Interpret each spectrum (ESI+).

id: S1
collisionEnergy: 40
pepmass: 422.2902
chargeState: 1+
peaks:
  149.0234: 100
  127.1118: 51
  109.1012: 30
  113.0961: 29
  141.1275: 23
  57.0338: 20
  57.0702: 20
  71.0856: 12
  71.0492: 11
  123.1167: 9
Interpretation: Composition C24H40NO5+; not identified further. It comes off at 178 s.
Assigned peaks: 149.0234 C8H5O3+ | 141.1275 C9H17O+ | 127.1118 C8H15O+ | 123.1167 C9H15+ | 113.0961 C7H13O+ | 109.1012 C8H13+ | 71.0856 C5H11+ | 71.0492 C4H7O+ | 57.0702 C4H9+ | 57.0338 C3H5O+

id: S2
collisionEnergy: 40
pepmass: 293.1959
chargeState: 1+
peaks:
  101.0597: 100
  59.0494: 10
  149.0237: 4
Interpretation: Composition C14H29O6+; not identified further. It comes off at 199 s.
Assigned peaks: 101.0597 C5H9O2+ | 59.0494 C3H7O+

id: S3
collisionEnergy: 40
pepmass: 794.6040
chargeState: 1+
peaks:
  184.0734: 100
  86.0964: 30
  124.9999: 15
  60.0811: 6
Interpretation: ether phosphatidylcholine; PC O-38:5; C46H84NO7P; [M+H]+. It comes off at 216 s.
Assigned peaks: 184.0734 C5H15NO4P+ | 124.9999 C2H6O4P+ | 86.0964 C5H12N+ | 60.0811 C3H10N+

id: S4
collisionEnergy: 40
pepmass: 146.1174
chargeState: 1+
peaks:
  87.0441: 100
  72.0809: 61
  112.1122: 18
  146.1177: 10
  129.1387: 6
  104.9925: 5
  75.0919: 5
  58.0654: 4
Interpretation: Composition C7H16NO2+; not identified further. It comes off at 392 s.
Assigned peaks: 146.1177 C7H16NO2+ precursor | 87.0441 C4H7O2+ loss of C3H9N | 72.0809 C4H10N+ loss of C3H6O2 | 58.0654 C3H8N+ loss of C4H8O2

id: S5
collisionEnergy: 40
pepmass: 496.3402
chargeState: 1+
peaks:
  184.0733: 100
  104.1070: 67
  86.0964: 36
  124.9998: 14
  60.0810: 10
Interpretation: [M+H]+ of LPC 16:0, C24H50NO7P (rule-based lipid annotation). It comes off at 233 s.
Assigned peaks: 184.0733 C5H15NO4P+ | 124.9998 C2H6O4P+ | 104.1070 C5H14NO+ | 86.0964 C5H12N+ | 60.0810 C3H10N+

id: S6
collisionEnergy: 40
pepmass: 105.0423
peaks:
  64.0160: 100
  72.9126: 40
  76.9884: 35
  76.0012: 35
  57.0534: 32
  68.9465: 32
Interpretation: No confident match or formula. It comes off at 52 s.

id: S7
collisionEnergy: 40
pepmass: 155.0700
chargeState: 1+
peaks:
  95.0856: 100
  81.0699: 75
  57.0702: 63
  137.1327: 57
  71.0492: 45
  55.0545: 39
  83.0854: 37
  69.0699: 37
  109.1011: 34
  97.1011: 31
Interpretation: Composition C8H11O3+; not identified further. It comes off at 181 s.
Assigned peaks: 83.0854 C6H11+ loss of C2O3 | 81.0699 C6H9+ loss of C2H2O3 | 71.0492 C4H7O+ loss of C4H4O2 | 69.0699 C5H9+ loss of C3H2O3 | 57.0702 C4H9+ loss of C4H2O3 | 55.0545 C4H7+
Candidates for C8H10O3 [M+H]+, with the chance of each: hexahydrophthalic anhydride, O=C1OC(=O)C2CCCCC12 0.07 | Hydroxytyrosol, OCCc1ccc(O)c(O)c1 0.06 | something else 0.87

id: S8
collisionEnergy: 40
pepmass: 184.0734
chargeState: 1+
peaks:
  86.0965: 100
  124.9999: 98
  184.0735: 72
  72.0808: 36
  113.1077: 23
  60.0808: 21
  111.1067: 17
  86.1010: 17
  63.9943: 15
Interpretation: Composition C5H15NO4P+; not identified further. May be an in-source fragment. It comes off at 220 s.
Assigned peaks: 184.0735 C5H15NO4P+ precursor | 124.9999 C2H6O4P+ loss of C3H9N | 86.0965 C5H12N+ loss of H3PO4 | 72.0808 C4H10N+ | 60.0808 C3H10N+

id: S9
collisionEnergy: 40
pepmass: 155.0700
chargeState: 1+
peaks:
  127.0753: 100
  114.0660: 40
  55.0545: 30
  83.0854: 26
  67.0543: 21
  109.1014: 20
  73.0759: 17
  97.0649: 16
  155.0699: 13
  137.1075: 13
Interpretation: Composition C8H11O3+; not identified further. It comes off at 260 s.
Assigned peaks: 155.0699 C8H11O3+ precursor | 127.0753 C7H11O2+ loss of CO | 97.0649 C6H9O+ loss of C2H2O2 | 83.0854 C6H11+ loss of C2O3 | 67.0543 C5H7+ loss of C3H4O3 | 55.0545 C4H7+

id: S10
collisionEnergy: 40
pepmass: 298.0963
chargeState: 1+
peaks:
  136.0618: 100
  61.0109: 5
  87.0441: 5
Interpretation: Level 2: 5'-methylthioadenosine | C11H15N5O3S | [M+H]+ | CSCC1OC(n2cnc3c(N)ncnc32)C(O)C1O. It comes off at 258 s.
Assigned peaks: 136.0618 C5H6N5+ protonated adenine | 61.0109 C2H5S+

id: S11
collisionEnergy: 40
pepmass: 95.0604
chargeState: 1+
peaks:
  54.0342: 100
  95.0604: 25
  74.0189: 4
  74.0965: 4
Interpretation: Composition C5H7N2+; not identified further. It comes off at 158 s.
Assigned peaks: 95.0604 C5H7N2+ precursor | 54.0342 C3H4N+ loss of C2H3N

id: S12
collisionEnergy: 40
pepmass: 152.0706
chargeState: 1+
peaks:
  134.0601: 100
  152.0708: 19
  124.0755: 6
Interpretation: Composition C8H10NO2+; not identified further. It comes off at 315 s.
Assigned peaks: 152.0708 C8H10NO2+ precursor | 134.0601 C8H8NO+ loss of H2O | 124.0755 C7H10NO+ loss of CO
Candidates for C8H11NO3 [M+H-H2O]+, with the chance of each: pyridoxine, Cc1ncc(CO)c(CO)c1O 0.30 | something else 0.70

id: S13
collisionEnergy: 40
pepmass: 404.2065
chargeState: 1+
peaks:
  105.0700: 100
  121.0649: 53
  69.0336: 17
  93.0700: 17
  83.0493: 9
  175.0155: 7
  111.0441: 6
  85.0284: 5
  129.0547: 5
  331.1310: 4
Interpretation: Ion C22H30NO6+, likely [M+NH4]+ of C22H26O6; structure open. It comes off at 193 s.
Assigned peaks: 129.0547 C6H9O3+ | 121.0649 C8H9O+ | 111.0441 C6H7O2+ | 105.0700 C8H9+ | 93.0700 C7H9+ | 85.0284 C4H5O2+ | 83.0493 C5H7O+ | 69.0336 C4H5O+
Candidates for C22H26O6 [M+NH4]+, with the chance of each: Cc1ccc(C2OC3COC(c4ccc(C)cc4)OC3C(C(O)CO)O2)cc1 0.41 | Cc1ccc(C2OCC(C(O)C(O)C3COC(c4ccc(C)cc4)O3)O2)cc1 0.09 | Cc1ccccc1C1OC2COC(c3ccccc3C)OC2C(C(O)CO)O1 0.04 | Cc1ccc(C2OCC(C3OC(c4ccc(C)cc4)OC3C(O)CO)O2)cc1 0.03 | something else 0.43

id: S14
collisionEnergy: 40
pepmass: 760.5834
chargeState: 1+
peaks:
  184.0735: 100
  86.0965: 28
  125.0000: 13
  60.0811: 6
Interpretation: phosphatidylcholine; PC 34:1; C42H82NO8P; [M+H]+. It comes off at 223 s.
Assigned peaks: 184.0735 C5H15NO4P+ | 125.0000 C2H6O4P+ | 86.0965 C5H12N+ | 60.0811 C3H10N+

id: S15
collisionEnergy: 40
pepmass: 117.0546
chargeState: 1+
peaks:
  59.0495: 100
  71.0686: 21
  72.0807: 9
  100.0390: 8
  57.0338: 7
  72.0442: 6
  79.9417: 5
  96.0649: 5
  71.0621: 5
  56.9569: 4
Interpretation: Composition C5H9O3+; not identified further. It comes off at 208 s.
Assigned peaks: 59.0495 C3H7O+ loss of C2H2O2 | 57.0338 C3H5O+ loss of C2H4O2

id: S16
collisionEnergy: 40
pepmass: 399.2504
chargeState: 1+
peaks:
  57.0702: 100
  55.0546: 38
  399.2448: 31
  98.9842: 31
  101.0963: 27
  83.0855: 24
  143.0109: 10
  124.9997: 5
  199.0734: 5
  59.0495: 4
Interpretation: Neutral formula C18H39O7P ([M+H]+); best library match Tri(butoxyethyl)phosphate, SMILES O(CCOCCCC)P(=O)(OCCOCCCC)OCCOCCCC. Belongs to Organic acids and derivatives > Organic phosphoric acids and derivatives. It comes off at 181 s.
Assigned peaks: 199.0734 C6H16O5P+ | 143.0109 C2H8O5P+ | 124.9997 C2H6O4P+ | 101.0963 C6H13O+ | 98.9842 H4O4P+ | 83.0855 C6H11+ | 59.0495 C3H7O+ | 57.0702 C4H9+ | 55.0546 C4H7+

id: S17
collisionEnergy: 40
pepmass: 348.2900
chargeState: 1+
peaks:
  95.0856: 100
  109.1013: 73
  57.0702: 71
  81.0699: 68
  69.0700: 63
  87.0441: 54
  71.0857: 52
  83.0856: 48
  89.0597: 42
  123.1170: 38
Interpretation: Composition C22H38NO2+; not identified further. It comes off at 183 s.
Assigned peaks: 123.1170 C9H15+ | 109.1013 C8H13+ | 95.0856 C7H11+ | 87.0441 C4H7O2+ | 83.0856 C6H11+ | 81.0699 C6H9+ | 71.0857 C5H11+ | 69.0700 C5H9+ | 57.0702 C4H9+

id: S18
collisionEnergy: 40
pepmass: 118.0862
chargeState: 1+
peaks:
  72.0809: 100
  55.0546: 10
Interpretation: Composition C5H12NO2+; not identified further. It comes off at 80 s.
Assigned peaks: 72.0809 C4H10N+ loss of CH2O2 | 55.0546 C4H7+ loss of CH5NO2

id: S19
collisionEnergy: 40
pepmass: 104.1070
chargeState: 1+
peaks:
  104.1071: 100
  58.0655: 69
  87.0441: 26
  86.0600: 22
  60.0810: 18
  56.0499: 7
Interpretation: Composition C5H14NO+; not identified further. It comes off at 24 s.
Assigned peaks: 104.1071 C5H14NO+ precursor | 60.0810 C3H10N+ loss of C2H4O | 58.0655 C3H8N+ loss of C2H6O | 56.0499 C3H6N+ loss of C2H8O

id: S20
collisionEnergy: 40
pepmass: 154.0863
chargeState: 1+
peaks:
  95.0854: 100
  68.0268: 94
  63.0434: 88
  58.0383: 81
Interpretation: Composition C8H12NO2+; not identified further. It comes off at 185 s.
Assigned peaks: 95.0854 C7H11+ loss of CHNO2 | 63.0434 C2H7O2+ loss of C6H5N

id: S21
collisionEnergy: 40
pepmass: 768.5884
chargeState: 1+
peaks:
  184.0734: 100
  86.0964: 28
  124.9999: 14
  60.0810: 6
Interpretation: [M+H]+ of PC O-36:4, C44H82NO7P (rule-based lipid annotation). It comes off at 218 s.
Assigned peaks: 184.0734 C5H15NO4P+ | 124.9999 C2H6O4P+ | 86.0964 C5H12N+ | 60.0810 C3H10N+

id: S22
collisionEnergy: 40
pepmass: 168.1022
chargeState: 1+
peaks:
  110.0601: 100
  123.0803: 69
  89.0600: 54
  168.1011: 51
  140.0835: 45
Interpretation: Ion C9H14NO2+, likely [M+H]+ of C9H13NO2; structure open. It comes off at 229 s.
Assigned peaks: 168.1011 C9H14NO2+ precursor | 123.0803 C8H11O+ loss of CH3NO | 110.0601 C6H8NO+ loss of C3H6O

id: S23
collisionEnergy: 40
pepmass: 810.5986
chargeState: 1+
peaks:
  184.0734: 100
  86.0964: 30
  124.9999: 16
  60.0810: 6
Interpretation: Level 3: PC 38:4 | C46H84NO8P | [M+H]+. Sum composition; the individual chains are not resolved. It comes off at 218 s.
Assigned peaks: 184.0734 C5H15NO4P+ | 124.9999 C2H6O4P+ | 86.0964 C5H12N+ | 60.0810 C3H10N+

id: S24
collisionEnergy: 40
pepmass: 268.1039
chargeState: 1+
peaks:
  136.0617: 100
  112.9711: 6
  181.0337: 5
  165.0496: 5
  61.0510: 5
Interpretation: Composition C10H14N5O4+; not identified further. It comes off at 48 s.
Assigned peaks: 136.0617 C5H6N5+
Candidates for C10H13N5O4 [M+H]+, with the chance of each: 2-(hydroxymethyl)-5-(2-imino-1H-purin-9-yl)oxolane-3,4-diol, N=c1nc2c(c[nH]1)ncn2C1OC(CO)C(O)C1O 0.14 | Adenosine, Nc1ncnc2c1ncn2C1OC(CO)C(O)C1O 0.08 | 2-(6-aminopurin-9-yl)oxane-3,4,5-triol, Nc1ncnc2c1ncn2C1OCC(O)C(O)C1O 0.04 | something else 0.74

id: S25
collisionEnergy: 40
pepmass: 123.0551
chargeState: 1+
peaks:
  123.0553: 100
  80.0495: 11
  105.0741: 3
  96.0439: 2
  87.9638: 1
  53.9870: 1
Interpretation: Ion C6H7N2O+, likely [M+H]+ of C6H6N2O; structure open. It comes off at 383 s.
Assigned peaks: 123.0553 C6H7N2O+ precursor | 96.0439 C5H6NO+ loss of HCN | 80.0495 C5H6N+ loss of HNCO
Candidates for C6H6N2O [M+H]+, with the chance of each: Nicotinamide, NC(=O)c1cccnc1 0.30 | Isonicotinamide, NC(=O)c1ccncc1 0.30 | something else 0.40

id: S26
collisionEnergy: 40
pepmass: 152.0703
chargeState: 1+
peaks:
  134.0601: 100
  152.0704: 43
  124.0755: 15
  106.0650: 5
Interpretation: Composition C8H10NO2+; not identified further. It comes off at 411 s.
Assigned peaks: 152.0704 C8H10NO2+ precursor | 134.0601 C8H8NO+ loss of H2O | 124.0755 C7H10NO+ loss of CO | 106.0650 C7H8N+ loss of CH2O2
Candidates for C8H11NO3 [M+H-H2O]+, with the chance of each: pyridoxine, Cc1ncc(CO)c(CO)c1O 0.30 | something else 0.70

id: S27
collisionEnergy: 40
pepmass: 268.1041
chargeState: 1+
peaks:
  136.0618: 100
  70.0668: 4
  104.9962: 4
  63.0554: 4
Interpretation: Composition C10H14N5O4+; not identified further. It comes off at 24 s.
Assigned peaks: 136.0618 C5H6N5+
Candidates for C10H13N5O4 [M+H]+, with the chance of each: Adenosine, Nc1ncnc2c1ncn2C1OC(CO)C(O)C1O 0.30 | 2-(hydroxymethyl)-5-(2-imino-1H-purin-9-yl)oxolane-3,4-diol, N=c1nc2c(c[nH]1)ncn2C1OC(CO)C(O)C1O 0.06 | something else 0.64

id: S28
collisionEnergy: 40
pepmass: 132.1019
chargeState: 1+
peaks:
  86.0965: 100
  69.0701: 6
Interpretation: Composition C6H14NO2+; not identified further. Class: Carboxylic acids and derivatives. It comes off at 41 s.
Assigned peaks: 86.0965 C5H12N+ loss of CH2O2 | 69.0701 C5H9+ loss of CH5NO2
Candidates for C6H13NO2 [M+H]+, with the chance of each: Leucine, CC(C)CC(N)C(=O)O 0.10 | Isoleucine, CCC(C)C(N)C(=O)O 0.07 | something else 0.83

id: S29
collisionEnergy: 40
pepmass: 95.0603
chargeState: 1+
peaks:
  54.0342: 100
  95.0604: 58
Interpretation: Composition C5H7N2+; not identified further. It comes off at 375 s.
Assigned peaks: 95.0604 C5H7N2+ precursor | 54.0342 C3H4N+ loss of C2H3N

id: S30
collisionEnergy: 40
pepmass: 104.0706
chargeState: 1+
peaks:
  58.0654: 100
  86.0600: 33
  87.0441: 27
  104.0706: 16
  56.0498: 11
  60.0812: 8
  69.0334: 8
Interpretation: Ion C4H10NO2+, likely [M+H]+ of C4H9NO2; structure open. It comes off at 142 s.
Assigned peaks: 104.0706 C4H10NO2+ precursor | 87.0441 C4H7O2+ loss of NH3 | 86.0600 C4H8NO+ loss of H2O | 69.0334 C4H5O+ loss of H2O + NH3 | 60.0812 C3H10N+ loss of CO2 | 58.0654 C3H8N+ loss of CH2O2 | 56.0498 C3H6N+ loss of CH4O2

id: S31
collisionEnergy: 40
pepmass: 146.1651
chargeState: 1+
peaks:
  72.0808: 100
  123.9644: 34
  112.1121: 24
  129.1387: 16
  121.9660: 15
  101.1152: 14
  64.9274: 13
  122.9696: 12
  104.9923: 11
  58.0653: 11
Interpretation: spermidine, NCCCCNCCCN or a close isomer (C7H19N3, [M+H]+). It comes off at 22 s.
Assigned peaks: 129.1387 C7H17N2+ loss of NH3 | 72.0808 C4H10N+ loss of C3H10N2 | 58.0653 C3H8N+ loss of C4H12N2
Candidates for C7H19N3 [M+H]+, with the chance of each: spermidine, NCCCCNCCCN 0.49 | something else 0.51

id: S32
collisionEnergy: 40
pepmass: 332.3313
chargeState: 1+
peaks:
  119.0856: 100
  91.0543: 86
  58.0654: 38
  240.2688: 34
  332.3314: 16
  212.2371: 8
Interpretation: Tentative composition C23H42N+. It comes off at 231 s.
Assigned peaks: 332.3314 C23H42N+ precursor | 240.2688 C16H34N+ loss of C7H8 | 212.2371 C14H30N+ | 119.0856 C9H11+ | 91.0543 C7H7+ | 58.0654 C3H8N+

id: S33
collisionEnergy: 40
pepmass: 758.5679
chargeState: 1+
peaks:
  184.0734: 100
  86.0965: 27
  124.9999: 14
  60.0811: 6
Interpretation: phosphatidylcholine; PC 34:2; C42H80NO8P; [M+H]+. It comes off at 224 s.
Assigned peaks: 184.0734 C5H15NO4P+ | 124.9999 C2H6O4P+ | 86.0965 C5H12N+ | 60.0811 C3H10N+

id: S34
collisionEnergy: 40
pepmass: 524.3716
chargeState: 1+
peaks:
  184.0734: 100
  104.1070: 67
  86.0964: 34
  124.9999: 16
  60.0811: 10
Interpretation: Level 3: LPC 18:0 | C26H54NO7P | [M+H]+. It comes off at 234 s.
Assigned peaks: 184.0734 C5H15NO4P+ | 124.9999 C2H6O4P+ | 104.1070 C5H14NO+ | 86.0964 C5H12N+ | 60.0811 C3H10N+

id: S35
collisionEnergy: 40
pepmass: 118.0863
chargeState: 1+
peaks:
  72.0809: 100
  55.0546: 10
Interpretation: Composition C5H12NO2+; not identified further. Class: Carboxylic acids and derivatives. It comes off at 55 s.
Assigned peaks: 72.0809 C4H10N+ loss of CH2O2 | 55.0546 C4H7+ loss of CH5NO2

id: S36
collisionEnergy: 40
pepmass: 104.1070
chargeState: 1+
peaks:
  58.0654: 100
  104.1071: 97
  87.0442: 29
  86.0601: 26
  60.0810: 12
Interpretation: Composition C5H14NO+; not identified further. It comes off at 135 s.
Assigned peaks: 104.1071 C5H14NO+ precursor | 60.0810 C3H10N+ loss of C2H4O | 58.0654 C3H8N+ loss of C2H6O

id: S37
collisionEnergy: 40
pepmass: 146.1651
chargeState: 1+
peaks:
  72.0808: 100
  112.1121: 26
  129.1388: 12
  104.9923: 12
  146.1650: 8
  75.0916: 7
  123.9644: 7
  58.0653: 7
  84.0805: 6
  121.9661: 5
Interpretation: Neutral formula C7H19N3 ([M+H]+); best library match spermidine, SMILES NCCCCNCCCN. It comes off at 144 s.
Assigned peaks: 146.1650 C7H20N3+ precursor | 129.1388 C7H17N2+ loss of NH3 | 75.0916 C3H11N2+ loss of C4H9N | 72.0808 C4H10N+ loss of C3H10N2 | 58.0653 C3H8N+ loss of C4H12N2

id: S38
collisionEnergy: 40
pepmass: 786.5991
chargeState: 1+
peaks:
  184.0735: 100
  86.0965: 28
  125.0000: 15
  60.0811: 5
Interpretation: Level 3: PC 36:2 | C44H84NO8P | [M+H]+. Only the total of carbons and double bonds is known. It comes off at 221 s.
Assigned peaks: 184.0735 C5H15NO4P+ | 125.0000 C2H6O4P+ | 86.0965 C5H12N+ | 60.0811 C3H10N+

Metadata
Organism or sample type: Mus musculus
MS platform: Thermo Q Exactive Plus Orbitrap
Genotype: ApoE knockout
Treatment: untreated
Material: bone marrow-derived macrophages
Sample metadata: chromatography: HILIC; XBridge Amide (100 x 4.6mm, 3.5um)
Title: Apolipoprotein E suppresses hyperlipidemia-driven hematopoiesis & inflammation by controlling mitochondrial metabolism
